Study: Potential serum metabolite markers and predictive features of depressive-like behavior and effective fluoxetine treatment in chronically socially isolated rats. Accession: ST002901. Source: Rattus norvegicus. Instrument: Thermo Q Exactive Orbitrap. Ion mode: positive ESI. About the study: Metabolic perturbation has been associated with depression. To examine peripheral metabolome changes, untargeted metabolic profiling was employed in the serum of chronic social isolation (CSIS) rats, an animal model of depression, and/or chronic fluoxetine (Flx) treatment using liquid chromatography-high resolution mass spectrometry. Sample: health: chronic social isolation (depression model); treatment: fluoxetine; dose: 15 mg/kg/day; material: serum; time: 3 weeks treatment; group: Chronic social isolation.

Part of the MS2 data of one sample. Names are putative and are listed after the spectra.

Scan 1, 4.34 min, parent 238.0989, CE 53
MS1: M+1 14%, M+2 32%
238.0999 18 C13H17ClNO+ precursor
220.0895 7
207.0577 6
179.0626 7
165.0107 3 C9H6ClO+ loss of C4H11N
163.0314 6 C10H8Cl+ loss of C3H9NO
129.0702 6 C10H9+ loss of C3H8ClNO
128.0624 10 C10H8+•
125.0157 100 C7H6Cl+ chlorobenzyl
116.0624 8
115.0546 8 C9H7+ loss of C4H10ClNO
99.0000 4 C5H4Cl+ loss of C8H13NO
90.0467 3
89.0388 10 C7H5+ loss of C6H12ClNO
Scan 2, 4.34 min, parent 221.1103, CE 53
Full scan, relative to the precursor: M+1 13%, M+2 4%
221.1114 100 C12H17N2S+ precursor
164.0532 14 C9H10NS+ loss of C3H7N
147.0922 5 C9H11N2+ loss of C3H6S
121.0890 4 C8H11N+•
120.0811 7 C8H10N+ (piece *Nc1c(C)cccc1C)
106.0654 7 C7H8N+ loss of C5H9NS
105.0702 13 C8H9+ (piece *c1c(C)cccc1C)
103.0545 7 C8H7+ loss of C4H10N2S
90.0375 36 C3H8NS+ loss of C9H9N
79.0545 7
73.0109 8 C3H5S+ loss of C9H12N2
71.9905 23 C2H2NS+ loss of C10H15N
62.0063 8 CH4NS+ loss of C11H13N
58.0656 5 C3H8N+ loss of C9H9NS
Scan 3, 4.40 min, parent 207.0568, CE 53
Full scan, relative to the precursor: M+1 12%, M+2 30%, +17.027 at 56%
207.0577 37 C12H12ClO+ precursor
179.0627 13 C11H12Cl+ loss of CO
165.0112 14 C9H6ClO+ loss of C3H6
141.0107 10 C7H6ClO+ loss of C5H6
138.9952 6 C7H4ClO+ loss of C5H8
129.0699 7 C10H9+ loss of C2H3ClO
128.0626 11 C10H8+•
125.0157 100 C7H6Cl+ loss of C5H6O
116.0625 9
115.0546 12 C9H7+ loss of C3H5ClO
102.0468 7
95.0494 9 C6H7O+ loss of C6H5Cl
89.0388 12 C7H5+ loss of C5H7ClO
67.0546 7 C5H7+ loss of C7H5ClO
Scan 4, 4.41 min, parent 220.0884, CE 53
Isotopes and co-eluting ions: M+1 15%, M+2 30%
220.0894 100 C13H15ClN+ precursor
163.0313 40 C10H8Cl+ loss of C3H7N
154.0782 10 C12H10+•
153.0704 31
152.0622 16
152.0268 24 C8H7ClN+ loss of C5H8
149.0158 32 C9H6Cl+ loss of C4H9N
145.0654 9
141.0708 26 C11H9+ loss of C2H6ClN
128.0626 49 C10H8+•
125.0158 65 C7H6Cl+ loss of C6H9N
120.0451 10
115.0544 18 C9H7+ loss of C4H8ClN
89.0389 9 C7H5+ loss of C6H10ClN
Scan 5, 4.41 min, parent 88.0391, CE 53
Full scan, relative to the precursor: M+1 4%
88.0396 18 C3H6NO2+ precursor
71.0130 100 C3H3O2+ loss of NH3
70.0654 7
68.9484 3
50.9064 3
Scan 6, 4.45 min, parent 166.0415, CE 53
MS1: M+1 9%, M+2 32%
125.0157 100 C7H6Cl+ loss of C2H3N
98.9999 24 C5H4Cl+ loss of C4H5N
90.0467 16 C7H6+•
89.0389 45 C7H5+ loss of C2H4ClN
72.9842 3
63.0234 6 C5H3+ loss of C4H6ClN
Scan 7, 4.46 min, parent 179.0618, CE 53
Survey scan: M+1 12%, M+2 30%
179.0631 15 C11H12Cl+ precursor
144.0937 4
143.0862 4 C11H11+ loss of HCl
129.0704 10 C10H9+ loss of CH3Cl
128.0621 5
125.0156 100 C7H6Cl+ loss of C4H6
116.0621 5
115.0549 5 C9H7+ loss of C2H5Cl
98.9998 8 C5H4Cl+ loss of C6H8
90.0467 7
89.0388 15 C7H5+ loss of C4H7Cl
Scan 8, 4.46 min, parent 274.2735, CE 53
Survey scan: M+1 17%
225.9838 44
89.0792 51
88.0759 55 C4H10NO+ loss of C12H26O
70.0654 100 C4H8N+
61.9369 38
60.0050 42
57.0703 61 C4H9+
Scan 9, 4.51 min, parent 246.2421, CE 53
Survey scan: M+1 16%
246.2432 100 C14H32NO2+ precursor
228.2325 9 C14H30NO+ loss of H2O
113.8664 7
111.0191 7
106.0869 11
91.9522 8
89.1150 6
88.0762 24
70.0657 19
57.0705 21 C4H9+ loss of C10H23NO2
Scan 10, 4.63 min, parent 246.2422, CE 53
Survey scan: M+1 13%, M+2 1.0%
229.2368 41
192.1776 35
166.9554 39
149.9523 32
91.9502 38
88.0760 51 C4H10NO+ loss of C10H22O
71.0687 48
70.0654 96 C4H8N+ loss of C10H24O2
57.0703 100 C4H9+ loss of C10H23NO2
Scan 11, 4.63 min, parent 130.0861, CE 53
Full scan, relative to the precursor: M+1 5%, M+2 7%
91.9507 91
88.0396 91 C3H6NO2+ loss of C3H6
84.0811 100 C5H10N+ loss of CH2O2
71.8834 64
71.0131 54 C3H3O2+ loss of C3H9N
57.0703 54 C4H9+ loss of C2H3NO2
56.0500 73 C3H6N+ loss of C3H6O2
Scan 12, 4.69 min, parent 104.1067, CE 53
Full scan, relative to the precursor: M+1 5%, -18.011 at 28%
104.1074 100 C5H14NO+ precursor
95.8902 2
91.9493 5
60.0813 40 C3H10N+ loss of C2H4O
58.0656 16 C3H8N+ loss of C2H6O
Scan 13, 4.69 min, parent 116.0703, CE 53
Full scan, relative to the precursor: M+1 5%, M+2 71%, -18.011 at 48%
95.0496 52
91.9514 21
72.0811 100 C4H10N+ loss of CO2
63.9498 13
59.0735 20
58.0655 28 C3H8N+ loss of C2H2O2
55.0547 31 C4H7+ loss of CH3NO2
53.0390 12 C4H5+ loss of CH5NO2
Scan 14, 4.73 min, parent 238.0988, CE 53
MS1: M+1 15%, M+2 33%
238.0993 27 C13H17ClNO+ precursor
220.0894 10
207.0578 7
179.0627 10
163.0314 7 C10H8Cl+ loss of C3H9NO
153.0703 4
152.0266 3 C8H7ClN+ loss of C5H10O
129.0702 6 C10H9+ loss of C3H8ClNO
128.0624 10
125.0157 100 C7H6Cl+ chlorobenzyl
116.0624 7
115.0546 6 C9H7+ loss of C4H10ClNO
89.0388 9 C7H5+ loss of C6H12ClNO
67.0546 4 C5H7+ loss of C8H10ClNO
Scan 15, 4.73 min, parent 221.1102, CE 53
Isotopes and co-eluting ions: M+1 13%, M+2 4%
221.1114 100 C12H17N2S+ precursor
164.0533 14 C9H10NS+ loss of C3H7N
147.0921 5 C9H11N2+ loss of C3H6S
121.0889 4 C8H11N+•
120.0812 7 C8H10N+ (piece *Nc1c(C)cccc1C)
106.0653 7 C7H8N+ loss of C5H9NS
105.0703 12 C8H9+ (piece *c1c(C)cccc1C)
103.0546 8 C8H7+ loss of C4H10N2S
90.0375 35 C3H8NS+ loss of C9H9N
79.0544 4
73.0109 7 C3H5S+ loss of C9H12N2
71.9905 22 C2H2NS+ loss of C10H15N
62.0063 7 CH4NS+ loss of C11H13N
58.0657 4 C3H8N+ loss of C9H9NS
Scan 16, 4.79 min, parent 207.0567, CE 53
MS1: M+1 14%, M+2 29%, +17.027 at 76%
207.0580 27 C12H12ClO+ precursor
179.0632 12 C11H12Cl+ loss of CO
165.0109 9 C9H6ClO+ loss of C3H6
153.0703 9 C12H9+ loss of H3ClO
152.0632 7
151.0317 8 C9H8Cl+ loss of C3H4O
141.0105 6 C7H6ClO+ loss of C5H6
129.0704 12 C10H9+ loss of C2H3ClO
128.0623 15 C10H8+•
125.0157 100 C7H6Cl+ loss of C5H6O
116.0628 10 C9H8+•
115.0547 9 C9H7+ loss of C3H5ClO
91.9490 6
89.0387 13 C7H5+ loss of C5H7ClO
Scan 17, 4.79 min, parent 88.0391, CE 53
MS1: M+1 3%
88.0395 19 C3H6NO2+ precursor
71.0131 100 C3H3O2+ loss of NH3
70.0655 4
54.8962 3
Scan 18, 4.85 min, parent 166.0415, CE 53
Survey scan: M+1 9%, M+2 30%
125.0157 100 C7H6Cl+ loss of C2H3N
99.0000 20 C5H4Cl+ loss of C4H5N
90.0467 14 C7H6+•
89.0390 29 C7H5+ loss of C2H4ClN
63.0233 6 C5H3+ loss of C4H6ClN
Scan 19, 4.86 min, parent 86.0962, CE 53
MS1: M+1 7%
86.0967 94 C5H12N+ precursor
71.0733 100
66.0206 9
58.0656 43 C3H8N+ loss of C2H4
56.0500 42 C3H6N+ loss of C2H6
Scan 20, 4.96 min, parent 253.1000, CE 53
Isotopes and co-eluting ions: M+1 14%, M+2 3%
253.1010 100 C12H17N2O2S+ precursor
191.0643 76 C10H11N2S+ loss of C2H6O2
180.0484 44 C9H10NOS+ loss of C3H7NO
179.0648 17 C9H11N2S+ loss of C3H6O2
162.0374 20 C9H8NS+ loss of C3H9NO2
132.0807 68 C9H10N+ loss of C3H7NO2S
130.0656 56 C9H8N+ loss of C3H9NO2S
120.0811 69 C8H10N+ loss of C4H7NO2S
118.0656 20 C8H8N+ loss of C4H9NO2S
117.0578 55 C8H7N+•
105.0702 21 C8H9+ loss of C4H8N2O2S
103.0546 66 C8H7+ loss of C4H10N2O2S
95.0495 28 C6H7O+ loss of C6H10N2OS
91.0545 24 C7H7+ loss of C5H10N2O2S

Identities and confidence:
1 (238.0989): Ketamine, C13H16ClNO, [M+H]+, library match (level 2). SMILES CNC1(c2ccccc2Cl)CCCCC1=O. (Benzenoids / Benzene and substituted derivatives)
2 (221.1103): C12H16N2S, seen as [M+H]+. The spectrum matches Xylazine, Cc1cccc(C)c1NC1=NCCCS1 (MSI level 2). Belongs to Benzene and substituted derivatives.
3 (207.0568): The ion is C12H12ClO+. Estimated probability 0.99.
4 (220.0884): The ion is C13H15ClN+. Likely class: Benzene and substituted derivatives.
5 (88.0391): The ion is C3H6NO2+. Estimated probability 1.00.
6 (166.0415): The ion is C9H9ClN+. Likely class: Benzene and substituted derivatives. Estimated probability 0.99.
7 (179.0618): The ion is C11H12Cl+. Likely class: Benzene and substituted derivatives. Estimated probability 0.99.
8 (274.2735): Ion C16H36NO2+, likely [M+H]+ of C16H35NO2; structure open. Estimated probability 0.95.
Candidates, with the chance of each: Lauryldiethanolamine, CCCCCCCCCCCCN(CCO)CCO as [M+H]+ (49%); Palmitic acid, CCCCCCCCCCCCCCCC(=O)O as [M+NH4]+ (13%); Ethyl myristate, CCCCCCCCCCCCCC(=O)OCC as [M+NH4]+ (3%); none of these (35%)
9 (246.2421): The ion is C14H32NO2+.
10 (246.2422): The ion is C14H32NO2+.
Candidates, with the chance of each: 2-[decyl(2-hydroxyethyl)amino]ethanol, CCCCCCCCCCN(CCO)CCO as [M+H]+ (22%); Myristic acid, CCCCCCCCCCCCCC(=O)O as [M+NH4]+ (13%); none of these (65%)
11 (130.0861): The ion is C6H12NO2+. Estimated probability 1.00.
12 (104.1067): The ion is C5H14NO+. Likely class: Organonitrogen compounds. Estimated probability 1.00.
13 (116.0703): The ion is C5H10NO2+. Possibly formed in the source. Estimated probability 0.98.
14 (238.0988): Putatively Ketamine (C13H16ClNO, [M+H]+): CNC1(c2ccccc2Cl)CCCCC1=O. Compound class: Benzenoids > Benzene and substituted derivatives.
15 (221.1102): [M+H]+, C12H16N2S, Cc1cccc(C)c1NC1=NCCCS1, Xylazine [level 2]. (Benzenoids / Benzene and substituted derivatives)
16 (207.0567): The ion is C12H12ClO+.
17 (88.0391): The ion is C3H6NO2+.
18 (166.0415): The ion is C9H9ClN+. Likely class: Benzene and substituted derivatives.
19 (86.0962): The ion is C5H12N+. Likely class: Organonitrogen compounds. Estimated probability 1.00.
20 (253.1000): Ion C12H17N2O2S+, likely [M+H]+ of C12H16N2O2S; structure open. Estimated probability 0.90.
